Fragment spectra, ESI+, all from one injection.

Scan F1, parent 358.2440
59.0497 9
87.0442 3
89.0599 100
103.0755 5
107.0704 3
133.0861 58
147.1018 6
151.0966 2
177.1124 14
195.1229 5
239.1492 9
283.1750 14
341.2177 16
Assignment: Ion C15H36NO8+, likely [M+NH4]+ of C15H32O8; structure open. Likely class: Organooxygen compounds. (p = 1.00). It comes off at 122 s.
Structure candidates for C15H32O8 [M+NH4]+, most likely first: COCCOCCOCCOCCOCCOCCOCCO (30%) | OCCCOCCOCCOCCOCCOCCOCCO (19%) | CC(O)COCCOCCOCCOCCOCCOCCO (17%) | CC(CO)OCCOCCOCCOCCOCCOCCO (in silico) (3%) | something else (31%)
Assigned peaks: 59.0497: C3H7O+ | 89.0599: C4H9O2+ | 103.0755: C5H11O2+ | 133.0861: C6H13O3+ | 147.1018: C7H15O3+ | 177.1124: C8H17O4+ | 195.1229: C8H19O5+ | 239.1492: C10H23O6+ | 283.1750: C12H27O7+ | 341.2177: C15H33O8+

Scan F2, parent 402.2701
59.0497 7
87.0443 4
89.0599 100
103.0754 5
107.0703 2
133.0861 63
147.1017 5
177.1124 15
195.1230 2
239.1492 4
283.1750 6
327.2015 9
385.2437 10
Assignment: Ion C17H40NO9+, likely [M+NH4]+ of C17H36O9; structure open. Likely class: Organooxygen compounds. (p = 0.97). It comes off at 131 s.
Structure candidates for C17H36O9 [M+NH4]+, most likely first: COCCOCCOCCOCCOCCOCCOCCOCCO (23%) | OCCOCCOCCOCCCOCCOCCOCCOCCO (in silico) (6%) | OCCOCCOCCCOCCOCCOCCOCCOCCO (in silico) (3%) | something else (68%)
Assigned peaks: 59.0497: C3H7O+ | 87.0443: C4H7O2+ | 89.0599: C4H9O2+ | 103.0754: C5H11O2+ | 133.0861: C6H13O3+ | 147.1017: C7H15O3+ | 177.1124: C8H17O4+ | 239.1492: C10H23O6+ | 283.1750: C12H27O7+ | 327.2015: C14H31O8+ | 385.2437: C17H37O9+

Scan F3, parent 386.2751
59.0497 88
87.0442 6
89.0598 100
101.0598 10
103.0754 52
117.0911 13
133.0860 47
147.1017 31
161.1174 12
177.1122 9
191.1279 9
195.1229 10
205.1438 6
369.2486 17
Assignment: Ion C17H40NO8+, likely [M+NH4]+ of C17H36O8; structure open. Likely class: Organooxygen compounds. (p = 0.97). It comes off at 150 s.
Assigned peaks: 59.0497: C3H7O+ | 87.0442: C4H7O2+ | 89.0598: C4H9O2+ | 101.0598: C5H9O2+ | 103.0754: C5H11O2+ | 117.0911: C6H13O2+ | 133.0860: C6H13O3+ | 147.1017: C7H15O3+ | 161.1174: C8H17O3+ | 177.1122: C8H17O4+ | 191.1279: C9H19O4+ | 195.1229: C8H19O5+ | 205.1438: C10H21O4+ | 369.2486: C17H37O8+

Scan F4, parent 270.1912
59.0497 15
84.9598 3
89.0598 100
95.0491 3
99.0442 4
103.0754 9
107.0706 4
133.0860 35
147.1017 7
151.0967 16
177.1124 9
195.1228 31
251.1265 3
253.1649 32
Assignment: Ion C11H28NO6+, likely [M+NH4]+ of C11H24O6; structure open. Likely class: Organooxygen compounds. (p = 0.99). It comes off at 96 s.
Structure candidates for C11H24O6 [M+NH4]+, most likely first: CC(CO)OCCOCCOCCOCCO (in silico) (10%) | CC(O)COCCOCCOCCOCCO (10%) | 2,5,8,11,14-Pentaoxahexadecan-16-ol, COCCOCCOCCOCCOCCO (7%) | something else (73%)
Assigned peaks: 59.0497: C3H7O+ | 89.0598: C4H9O2+ | 103.0754: C5H11O2+ | 107.0706: C4H11O3+ | 133.0860: C6H13O3+ | 147.1017: C7H15O3+ | 151.0967: C6H15O4+ | 177.1124: C8H17O4+ | 195.1228: C8H19O5+ | 253.1649: C11H25O6+

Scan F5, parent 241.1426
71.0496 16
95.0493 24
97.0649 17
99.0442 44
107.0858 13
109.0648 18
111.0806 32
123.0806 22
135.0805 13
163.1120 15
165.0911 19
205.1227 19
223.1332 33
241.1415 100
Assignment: Not annotated. It comes off at 118 s.

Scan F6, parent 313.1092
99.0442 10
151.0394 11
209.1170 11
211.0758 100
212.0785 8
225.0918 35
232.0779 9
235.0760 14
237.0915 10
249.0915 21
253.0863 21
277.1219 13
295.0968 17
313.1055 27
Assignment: Ion formula C18H17O5+; adduct and structure open. (p = 1.00). It comes off at 132 s.
Assigned peaks: 99.0442: C5H7O2+ | 151.0394: C8H7O3+ | 211.0758: C14H11O2+ | 225.0918: C15H13O2+ | 235.0760: C16H11O2+ | 237.0915: C16H13O2+ | 249.0915: C17H13O2+ | 253.0863: C16H13O3+ | 295.0968: C18H15O4+ | 313.1055: C18H17O5+ (precursor)

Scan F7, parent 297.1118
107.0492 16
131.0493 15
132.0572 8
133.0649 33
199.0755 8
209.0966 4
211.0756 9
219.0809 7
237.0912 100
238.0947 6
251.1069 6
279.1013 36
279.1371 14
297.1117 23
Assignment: Ion formula C18H17O4+; adduct and structure open. (p = 1.00). It comes off at 135 s.
Assigned peaks: 107.0492: C7H7O+ | 131.0493: C9H7O+ | 133.0649: C9H9O+ | 199.0755: C13H11O2+ | 209.0966: C15H13O+ | 211.0756: C14H11O2+ | 219.0809: C16H11O+ | 237.0912: C16H13O2+ | 251.1069: C17H15O2+ | 279.1013: C18H15O3+ | 297.1117: C18H17O4+ (precursor)

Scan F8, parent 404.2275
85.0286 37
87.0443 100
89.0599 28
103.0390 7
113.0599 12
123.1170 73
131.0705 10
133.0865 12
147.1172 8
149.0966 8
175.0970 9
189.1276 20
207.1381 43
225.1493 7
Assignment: Ion C19H34NO8+, likely [M+NH4]+ of C19H30O8; structure open. Likely class: Prenol lipids. (p = 0.96). It comes off at 117 s.
Structure candidates for C19H30O8 [M+NH4]+, most likely first: CC(=O)C=C(O)C1=C(C)CC(OC2OC(CO)C(O)C(O)C2O)CC1(C)C (23%) | CC(=O)C=CC12OC1(C)CC(OC1OC(CO)C(O)C(O)C1O)CC2(C)C (8%) | Sonchuionoside C, CC(=O)C=CC1=C(C)C(O)C(OC2OC(CO)C(O)C(O)C2O)CC1(C)C (6%) | Citroside A, CC(=O)C=C=C1C(C)(C)CC(O)CC1(C)OC1OC(CO)C(O)C(O)C1O (4%) | something else (59%)
Assigned peaks: 85.0286: C4H5O2+ | 87.0443: C4H7O2+ | 89.0599: C4H9O2+ | 103.0390: C4H7O3+ | 113.0599: C6H9O2+ | 123.1170: C9H15+ | 131.0705: C6H11O3+ | 133.0865: C6H13O3+ | 147.1172: C11H15+ | 149.0966: C10H13O+ | 175.0970: C8H15O4+ | 189.1276: C13H17O+ | 207.1381: C13H19O2+ | 225.1493: C13H21O3+

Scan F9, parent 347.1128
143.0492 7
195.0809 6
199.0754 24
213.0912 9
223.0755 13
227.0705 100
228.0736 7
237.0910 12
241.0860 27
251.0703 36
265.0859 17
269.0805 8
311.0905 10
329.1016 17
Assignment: Ion C18H19O7+, likely [M+H]+ of C18H18O7; structure open. (p = 0.86). It comes off at 136 s.
Structure candidates for C18H18O7 [M+H]+, most likely first: CCCC1OC(CC(=O)O)CC23OC12C(=O)c1c(O)cccc1C3=O (16%) | O=C(O)CCCC1=C(CCCC(=O)O)C(=O)c2c(O)cccc2C1=O (4%) | CCCC1OC2CC(=O)OC2C2C(=O)c3cccc(O)c3C(=O)C12O (in silico) (3%) | something else (77%)
Assigned peaks: 143.0492: C10H7O+ | 195.0809: C14H11O+ | 199.0754: C13H11O2+ | 213.0912: C14H13O2+ | 223.0755: C15H11O2+ | 227.0705: C14H11O3+ | 237.0910: C16H13O2+ | 241.0860: C15H13O3+ | 251.0703: C16H11O3+ | 265.0859: C17H13O3+ | 269.0805: C16H13O4+ | 311.0905: C18H15O5+ | 329.1016: C18H17O6+

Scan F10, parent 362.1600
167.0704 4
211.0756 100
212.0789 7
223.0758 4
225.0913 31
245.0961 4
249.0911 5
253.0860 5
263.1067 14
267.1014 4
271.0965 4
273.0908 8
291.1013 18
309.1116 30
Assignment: Ion C19H24NO6+, likely [M+NH4]+ of C19H20O6; structure open. (p = 0.95). It comes off at 143 s.
Structure candidates for C19H20O6 [M+NH4]+, most likely first: carpinontriol B, O=C1CCc2ccc(O)c(c2)-c2cc(ccc2O)CC(O)C(O)C1O (18%) | Carpinontriol A, O=C1CC(O)C(O)Cc2ccc(O)c(c2)-c2cc(ccc2O)CC1O (8%) | O=C1CC(O)Cc2ccc(O)c(c2)-c2cc(ccc2O)CC(O)C1O (8%) | something else (66%)
Assigned peaks: 211.0756: C14H11O2+ | 225.0913: C15H13O2+ | 245.0961: C18H13O+ | 249.0911: C17H13O2+ | 253.0860: C16H13O3+ | 263.1067: C18H15O2+ | 273.0908: C19H13O2+ | 291.1013: C19H15O3+ | 309.1116: C19H17O4+

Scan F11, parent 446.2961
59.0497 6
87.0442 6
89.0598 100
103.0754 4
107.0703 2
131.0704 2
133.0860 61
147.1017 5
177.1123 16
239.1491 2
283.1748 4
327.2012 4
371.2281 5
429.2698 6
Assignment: Ion C19H44NO10+, likely [M+NH4]+ of C19H40O10; structure open. Likely class: Organooxygen compounds. (p = 0.99). It comes off at 137 s.
Structure candidates for C19H40O10 [M+NH4]+, most likely first: CC(O)COCCOCCOCCOCCOCCOCCOCCOCCO (27%) | CC(CO)OCCOCCOCCOCCOCCOCCOCCOCCO (in silico) (9%) | nonaethylene glycol monomethyl ether, COCCOCCOCCOCCOCCOCCOCCOCCOCCO (7%) | OCCCOCCOCCOCCOCCOCCOCCOCCOCCO (in silico) (4%) | something else (53%)
Assigned peaks: 59.0497: C3H7O+ | 87.0442: C4H7O2+ | 89.0598: C4H9O2+ | 133.0860: C6H13O3+ | 147.1017: C7H15O3+ | 177.1123: C8H17O4+ | 371.2281: C16H35O9+ | 429.2698: C19H41O10+

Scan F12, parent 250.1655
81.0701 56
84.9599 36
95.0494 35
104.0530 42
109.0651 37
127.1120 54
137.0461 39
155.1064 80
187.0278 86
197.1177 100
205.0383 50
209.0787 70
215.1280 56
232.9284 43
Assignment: Ion C11H24NO5+, likely [M+NH4]+ of C11H20O5; structure open. (p = 0.97). It comes off at 42 s.
Assigned peaks: 81.0701: C6H9+ | 95.0494: C6H7O+ | 109.0651: C7H9O+ | 127.1120: C8H15O+ | 155.1064: C9H15O2+ | 197.1177: C11H17O3+ | 215.1280: C11H19O4+

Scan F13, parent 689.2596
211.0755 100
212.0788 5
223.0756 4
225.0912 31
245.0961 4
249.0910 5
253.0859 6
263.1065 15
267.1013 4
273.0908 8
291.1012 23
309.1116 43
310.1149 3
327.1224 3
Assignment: Ion formula C38H41O12+; adduct and structure open. (p = 0.95). It comes off at 143 s.
Structure candidates for C19H20O6 [2M+H]+, most likely first: carpinontriol B, O=C1CCc2ccc(O)c(c2)-c2cc(ccc2O)CC(O)C(O)C1O (27%) | Carpinontriol A, O=C1CC(O)C(O)Cc2ccc(O)c(c2)-c2cc(ccc2O)CC1O (15%) | O=C1CC(O)Cc2ccc(O)c(c2)-c2cc(ccc2O)CC(O)C1O (4%) | something else (54%)
Assigned peaks: 211.0755: C14H11O2+ | 223.0756: C15H11O2+ | 225.0912: C15H13O2+ | 249.0910: C17H13O2+ | 253.0859: C16H13O3+ | 263.1065: C18H15O2+ | 273.0908: C19H13O2+ | 291.1012: C19H15O3+ | 309.1116: C19H17O4+

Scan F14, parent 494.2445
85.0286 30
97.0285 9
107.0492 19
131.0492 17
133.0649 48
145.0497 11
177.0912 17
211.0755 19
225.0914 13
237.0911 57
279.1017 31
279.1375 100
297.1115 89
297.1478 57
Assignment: No confident match or formula. It comes off at 133 s.

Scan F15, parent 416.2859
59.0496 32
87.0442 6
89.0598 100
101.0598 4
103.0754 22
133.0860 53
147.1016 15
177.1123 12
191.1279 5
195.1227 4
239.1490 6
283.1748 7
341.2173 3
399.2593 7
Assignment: Ion C18H42NO9+, likely [M+NH4]+ of C18H38O9; structure open. Likely class: Organooxygen compounds. (p = 0.99). It comes off at 144 s.
Structure candidates for C18H38O9 [M+NH4]+, most likely first: CC(O)COC(C)COCCOCCOCCOCCOCCOCCO (in silico) (13%) | COCCOCCOCCOCCOCCOCCOCCOCCCO (5%) | COCCOCCOCCOCCOCCOCCOCCOCCOC (5%) | CC(CO)OCC(C)OCCOCCOCCOCCOCCOCCO (in silico) (3%) | something else (74%)
Assigned peaks: 59.0496: C3H7O+ | 87.0442: C4H7O2+ | 89.0598: C4H9O2+ | 103.0754: C5H11O2+ | 133.0860: C6H13O3+ | 147.1016: C7H15O3+ | 177.1123: C8H17O4+ | 191.1279: C9H19O4+ | 239.1490: C10H23O6+ | 283.1748: C12H27O7+ | 399.2593: C18H39O9+

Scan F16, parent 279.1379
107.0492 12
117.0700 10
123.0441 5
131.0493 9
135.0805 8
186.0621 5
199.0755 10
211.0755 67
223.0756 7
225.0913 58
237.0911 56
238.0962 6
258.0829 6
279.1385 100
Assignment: Ion formula C19H19O2+; adduct and structure open. (p = 0.99). It comes off at 139 s.
Assigned peaks: 107.0492: C7H7O+ | 117.0700: C9H9+ | 123.0441: C7H7O2+ | 131.0493: C9H7O+ | 135.0805: C9H11O+ | 199.0755: C13H11O2+ | 211.0755: C14H11O2+ | 223.0756: C15H11O2+ | 225.0913: C15H13O2+ | 237.0911: C16H13O2+ | 279.1385: C19H19O2+ (precursor)

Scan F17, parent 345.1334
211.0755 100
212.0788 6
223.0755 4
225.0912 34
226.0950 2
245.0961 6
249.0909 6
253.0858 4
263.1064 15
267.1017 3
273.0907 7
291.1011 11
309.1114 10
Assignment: Ion C19H21O6+, likely [M+H]+ of C19H20O6; structure open. (p = 0.98). It comes off at 140 s.
Structure candidates for C19H20O6 [M+H]+, most likely first: carpinontriol B, O=C1CCc2ccc(O)c(c2)-c2cc(ccc2O)CC(O)C(O)C1O (13%) | Carpinontriol A, O=C1CC(O)C(O)Cc2ccc(O)c(c2)-c2cc(ccc2O)CC1O (11%) | O=C1CC(O)Cc2ccc(O)c(c2)-c2cc(ccc2O)CC(O)C1O (4%) | something else (72%)
Assigned peaks: 211.0755: C14H11O2+ | 225.0912: C15H13O2+ | 245.0961: C18H13O+ | 249.0909: C17H13O2+ | 253.0858: C16H13O3+ | 263.1064: C18H15O2+ | 273.0907: C19H13O2+ | 291.1011: C19H15O3+ | 309.1114: C19H17O4+

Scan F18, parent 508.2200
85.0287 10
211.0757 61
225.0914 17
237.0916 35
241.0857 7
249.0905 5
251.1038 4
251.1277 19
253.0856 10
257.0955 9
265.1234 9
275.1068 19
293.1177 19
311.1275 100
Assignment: Ion C25H34NO10+, likely [M+NH4]+ of C25H30O10; structure open. Likely class: Diarylheptanoids. (p = 0.97). It comes off at 114 s.
Assigned peaks: 85.0287: C4H5O2+ | 211.0757: C14H11O2+ | 225.0914: C15H13O2+ | 237.0916: C16H13O2+ | 241.0857: C15H13O3+ | 249.0905: C17H13O2+ | 251.1277: C14H19O4+ | 253.0856: C16H13O3+ | 257.0955: C19H13O+ | 265.1234: C18H17O2+ | 275.1068: C19H15O2+ | 311.1275: C19H19O4+

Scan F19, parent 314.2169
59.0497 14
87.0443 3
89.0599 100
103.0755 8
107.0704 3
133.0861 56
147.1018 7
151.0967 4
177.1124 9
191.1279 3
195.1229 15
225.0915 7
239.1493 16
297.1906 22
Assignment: Ion C13H32NO7+, likely [M+NH4]+ of C13H28O7; structure open. Likely class: Organooxygen compounds. (p = 1.00). It comes off at 113 s.
Structure candidates for C13H28O7 [M+NH4]+, most likely first: hexaethylene glycol monomethyl ether, COCCOCCOCCOCCOCCOCCO (30%) | OCCCOCCOCCOCCOCCOCCO (25%) | CC(O)COCCOCCOCCOCCOCCO (7%) | something else (38%)
Assigned peaks: 59.0497: C3H7O+ | 89.0599: C4H9O2+ | 103.0755: C5H11O2+ | 133.0861: C6H13O3+ | 147.1018: C7H15O3+ | 151.0967: C6H15O4+ | 195.1229: C8H19O5+ | 239.1493: C10H23O6+ | 297.1906: C13H29O7+

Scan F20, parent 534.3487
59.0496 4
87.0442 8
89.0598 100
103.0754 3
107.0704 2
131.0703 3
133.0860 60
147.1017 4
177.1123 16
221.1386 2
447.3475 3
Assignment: Ion C23H52NO12+, likely [M+NH4]+ of C23H48O12; structure open. Likely class: Organooxygen compounds. (p = 0.99). It comes off at 148 s.
Structure candidates for C23H48O12 [M+NH4]+, most likely first: CC(O)COCCOCCOCCOCCOCCOCCOCCOCCOCCOCCO (30%) | COCCOCCOCCOCCOCCOCCOCCOCCOCCOCCOCCO (28%) | OCCCOCCOCCOCCOCCOCCOCCOCCOCCOCCOCCO (12%) | CC(CO)OCCOCCOCCOCCOCCOCCOCCOCCOCCOCCO (in silico) (3%) | something else (27%)
Assigned peaks: 59.0496: C3H7O+ | 87.0442: C4H7O2+ | 89.0598: C4H9O2+ | 133.0860: C6H13O3+ | 177.1123: C8H17O4+

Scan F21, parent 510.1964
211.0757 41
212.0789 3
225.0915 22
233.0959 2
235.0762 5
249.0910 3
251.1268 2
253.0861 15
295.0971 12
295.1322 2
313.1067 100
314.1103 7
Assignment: Ion C24H32NO11+, likely [M+NH4]+ of C24H28O11; structure open. (p = 0.90). It comes off at 102 s.
Assigned peaks: 211.0757: C14H11O2+ | 225.0915: C15H13O2+ | 235.0762: C16H11O2+ | 253.0861: C16H13O3+ | 313.1067: C18H17O5+

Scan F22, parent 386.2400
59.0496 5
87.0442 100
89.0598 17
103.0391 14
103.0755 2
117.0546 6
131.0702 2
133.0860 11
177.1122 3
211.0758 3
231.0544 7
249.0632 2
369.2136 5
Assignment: Ion C16H36NO9+, likely [M+NH4]+ of C16H32O9; structure open. (p = 0.98). It comes off at 140 s.
Structure candidates for C16H32O9 [M+NH4]+, most likely first: CC(=O)OCCOCCOCCOCCOCCOCCOCCO (in silico) (7%) | COC(=O)CCOCCOCCOCCOCCOCCOCCO (3%) | something else (90%)
Assigned peaks: 59.0496: C3H7O+ | 87.0442: C4H7O2+ | 89.0598: C4H9O2+ | 103.0391: C4H7O3+ | 117.0546: C5H9O3+ | 133.0860: C6H13O3+ | 369.2136: C16H33O9+

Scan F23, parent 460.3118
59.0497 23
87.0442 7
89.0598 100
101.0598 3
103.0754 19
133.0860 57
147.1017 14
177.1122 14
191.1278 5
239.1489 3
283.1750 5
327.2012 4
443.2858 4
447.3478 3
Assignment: Ion C20H46NO10+, likely [M+NH4]+ of C20H42O10; structure open. Likely class: Organooxygen compounds. (p = 0.99). It comes off at 150 s.
Structure candidates for C20H42O10 [M+NH4]+, most likely first: CC(O)COC(C)COCCOCCOCCOCCOCCOCCOCCO (in silico) (9%) | CC(CO)OCC(C)OCCOCCOCCOCCOCCOCCOCCO (in silico) (6%) | something else (85%)
Assigned peaks: 59.0497: C3H7O+ | 87.0442: C4H7O2+ | 89.0598: C4H9O2+ | 103.0754: C5H11O2+ | 133.0860: C6H13O3+ | 147.1017: C7H15O3+ | 177.1122: C8H17O4+ | 191.1278: C9H19O4+ | 283.1750: C12H27O7+ | 327.2012: C14H31O8+

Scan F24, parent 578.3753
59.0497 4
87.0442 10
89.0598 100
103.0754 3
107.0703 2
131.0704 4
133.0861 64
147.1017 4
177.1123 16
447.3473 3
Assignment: Ion C25H56NO13+, likely [M+NH4]+ of C25H52O13; structure open. Likely class: Organooxygen compounds. (p = 1.00). It comes off at 153 s.
Structure candidates for C25H52O13 [M+NH4]+, most likely first: COCCOCCOCCOCCOCCOCCOCCOCCOCCOCCOCCOCCO (30%) | CC(O)COCCOCCOCCOCCOCCOCCOCCOCCOCCOCCOCCO (13%) | OCCCOCCOCCOCCOCCOCCOCCOCCOCCOCCOCCOCCO (in silico) (4%) | something else (53%)
Assigned peaks: 59.0497: C3H7O+ | 87.0442: C4H7O2+ | 89.0598: C4H9O2+ | 133.0861: C6H13O3+ | 177.1123: C8H17O4+

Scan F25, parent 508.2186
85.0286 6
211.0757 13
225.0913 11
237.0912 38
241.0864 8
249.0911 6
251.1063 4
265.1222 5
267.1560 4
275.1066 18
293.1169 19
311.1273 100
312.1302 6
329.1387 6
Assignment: Ion C25H34NO10+, likely [M+NH4]+ of C25H30O10; structure open. Likely class: Diarylheptanoids. (p = 0.99). It comes off at 150 s.
Assigned peaks: 85.0286: C4H5O2+ | 211.0757: C14H11O2+ | 225.0913: C15H13O2+ | 237.0912: C16H13O2+ | 241.0864: C15H13O3+ | 249.0911: C17H13O2+ | 265.1222: C18H17O2+ | 275.1066: C19H15O2+ | 311.1273: C19H19O4+ | 329.1387: C19H21O5+

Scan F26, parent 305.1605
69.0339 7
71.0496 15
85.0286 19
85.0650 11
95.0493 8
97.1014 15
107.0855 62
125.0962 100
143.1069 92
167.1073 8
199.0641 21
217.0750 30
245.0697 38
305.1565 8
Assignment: Ion formula C14H25O7+; adduct and structure open. (p = 1.00). It comes off at 57 s.
Assigned peaks: 69.0339: C4H5O+ | 71.0496: C4H7O+ | 85.0286: C4H5O2+ | 85.0650: C5H9O+ | 95.0493: C6H7O+ | 97.1014: C7H13+ | 107.0855: C8H11+ | 125.0962: C8H13O+ | 143.1069: C8H15O2+ | 167.1073: C10H15O2+ | 305.1565: C14H25O7+ (precursor)

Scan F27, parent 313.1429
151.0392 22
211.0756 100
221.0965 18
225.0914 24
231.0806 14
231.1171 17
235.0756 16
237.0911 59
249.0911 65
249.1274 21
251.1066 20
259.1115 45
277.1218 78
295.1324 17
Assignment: Ion formula C19H21O4+; adduct and structure open. (p = 1.00). It comes off at 152 s.
Assigned peaks: 151.0392: C8H7O3+ | 211.0756: C14H11O2+ | 221.0965: C16H13O+ | 225.0914: C15H13O2+ | 231.0806: C17H11O+ | 231.1171: C18H15+ | 235.0756: C16H11O2+ | 237.0911: C16H13O2+ | 249.0911: C17H13O2+ | 249.1274: C18H17O+ | 251.1066: C17H15O2+ | 259.1115: C19H15O+ | 277.1218: C19H17O2+ | 295.1324: C19H19O3+

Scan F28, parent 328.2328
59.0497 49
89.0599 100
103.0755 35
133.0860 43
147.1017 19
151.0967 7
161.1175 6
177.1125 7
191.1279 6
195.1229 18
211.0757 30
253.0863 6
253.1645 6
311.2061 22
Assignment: Ion C14H34NO7+, likely [M+NH4]+ of C14H30O7; structure open. Likely class: Organooxygen compounds. (p = 0.95). It comes off at 129 s.
Structure candidates for C14H30O7 [M+NH4]+, most likely first: OCCCOCCOCCOCCOCCOCCCO (10%) | OCCCOCCCOCCOCCOCCOCCO (in silico) (5%) | CC(O)COC(C)COCCOCCOCCOCCO (in silico) (4%) | something else (81%)
Assigned peaks: 59.0497: C3H7O+ | 89.0599: C4H9O2+ | 103.0755: C5H11O2+ | 133.0860: C6H13O3+ | 147.1017: C7H15O3+ | 151.0967: C6H15O4+ | 161.1175: C8H17O3+ | 177.1125: C8H17O4+ | 195.1229: C8H19O5+ | 253.1645: C11H25O6+ | 311.2061: C14H31O7+

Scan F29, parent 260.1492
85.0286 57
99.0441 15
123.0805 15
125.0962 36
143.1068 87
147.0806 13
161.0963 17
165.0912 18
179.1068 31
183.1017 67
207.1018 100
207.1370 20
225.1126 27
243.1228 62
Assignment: [M+H]+ of CAR 5:1;O, C12H21NO5 (rule-based lipid annotation). It comes off at 145 s.
Assigned peaks: 85.0286: C4H5O2+ | 99.0441: C5H7O2+ | 125.0962: C8H13O+ | 143.1068: C8H15O2+ | 147.0806: C10H11O+ | 161.0963: C11H13O+ | 165.0912: C10H13O2+ | 179.1068: C11H15O2+ | 183.1017: C10H15O3+ | 207.1018: C12H15O3+ | 225.1126: C12H17O4+ | 243.1228: C12H19O5+

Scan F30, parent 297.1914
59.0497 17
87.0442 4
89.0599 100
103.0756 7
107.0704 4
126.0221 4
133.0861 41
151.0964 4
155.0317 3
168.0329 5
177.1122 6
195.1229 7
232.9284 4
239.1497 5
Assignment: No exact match. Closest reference: Tetraethyleneglycol monobutyl ether, CCCCOCCOCCOCCOCCO ([M+H]+ 251.1853), shifted by +46.0055 (+CH2O2). Likely C13H28O7, observed as [M+H]+. The formula is firmer than the structure. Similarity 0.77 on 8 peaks. It comes off at 113 s.
Assigned peaks: 59.0497: C3H7O+ | 87.0442: C4H7O2+ | 89.0599: C4H9O2+ | 103.0756: C5H11O2+ | 107.0704: C4H11O3+ | 133.0861: C6H13O3+ | 151.0964: C6H15O4+ | 177.1122: C8H17O4+ | 195.1229: C8H19O5+

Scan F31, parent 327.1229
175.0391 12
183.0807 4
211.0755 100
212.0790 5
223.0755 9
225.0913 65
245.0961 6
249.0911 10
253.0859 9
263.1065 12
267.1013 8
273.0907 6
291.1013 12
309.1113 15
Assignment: Ion formula C19H19O5+; adduct and structure open. (p = 0.99). It comes off at 140 s.
Assigned peaks: 175.0391: C10H7O3+ | 211.0755: C14H11O2+ | 223.0755: C15H11O2+ | 225.0913: C15H13O2+ | 245.0961: C18H13O+ | 249.0911: C17H13O2+ | 253.0859: C16H13O3+ | 263.1065: C18H15O2+ | 267.1013: C17H15O3+ | 273.0907: C19H13O2+ | 291.1013: C19H15O3+ | 309.1113: C19H17O4+

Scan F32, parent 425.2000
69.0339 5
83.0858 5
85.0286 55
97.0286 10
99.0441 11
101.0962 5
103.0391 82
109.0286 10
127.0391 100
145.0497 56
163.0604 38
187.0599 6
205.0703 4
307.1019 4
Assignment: Ion C18H33O11+, likely [M+H]+ of C18H32O11; structure open. Likely class: Saccharolipids. (p = 0.94). It comes off at 119 s.
Assigned peaks: 69.0339: C4H5O+ | 83.0858: C6H11+ | 85.0286: C4H5O2+ | 97.0286: C5H5O2+ | 99.0441: C5H7O2+ | 101.0962: C6H13O+ | 103.0391: C4H7O3+ | 109.0286: C6H5O2+ | 127.0391: C6H7O3+ | 145.0497: C6H9O4+ | 163.0604: C6H11O5+ | 187.0599: C8H11O5+ | 205.0703: C8H13O6+ | 307.1019: C12H19O9+

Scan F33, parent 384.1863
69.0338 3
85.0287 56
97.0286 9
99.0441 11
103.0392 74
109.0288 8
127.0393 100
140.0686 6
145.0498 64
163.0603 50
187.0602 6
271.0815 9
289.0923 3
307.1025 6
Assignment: Ion C15H30NO10+, likely [M+NH4]+ of C15H26O10; structure open. Likely class: Saccharolipids. (p = 1.00). It comes off at 105 s.
Structure candidates for C15H26O10 [M+NH4]+, most likely first: CC(C)OC1OC(COC(=O)CC(C)(O)CC(=O)O)C(O)C(O)C1O (22%) | CC(C)OC1OC(CO)C(OC(=O)CC(C)(O)CC(=O)O)C(O)C1O (13%) | something else (65%)
Assigned peaks: 85.0287: C4H5O2+ | 97.0286: C5H5O2+ | 99.0441: C5H7O2+ | 103.0392: C4H7O3+ | 109.0288: C6H5O2+ | 127.0393: C6H7O3+ | 145.0498: C6H9O4+ | 163.0603: C6H11O5+ | 187.0602: C8H11O5+ | 271.0815: C12H15O7+ | 307.1025: C12H19O9+

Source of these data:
Source: Homo sapiens
Instrument: Q Exactive
Preparation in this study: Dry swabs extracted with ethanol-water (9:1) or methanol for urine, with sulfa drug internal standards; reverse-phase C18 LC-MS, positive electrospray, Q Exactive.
Material: vagina
Extract: ethanol-water (9:1)
Clinical group: healthy
Method: C18 positive ESI, Q Exactive
Dataset: Amerindians UrbanizationGradient
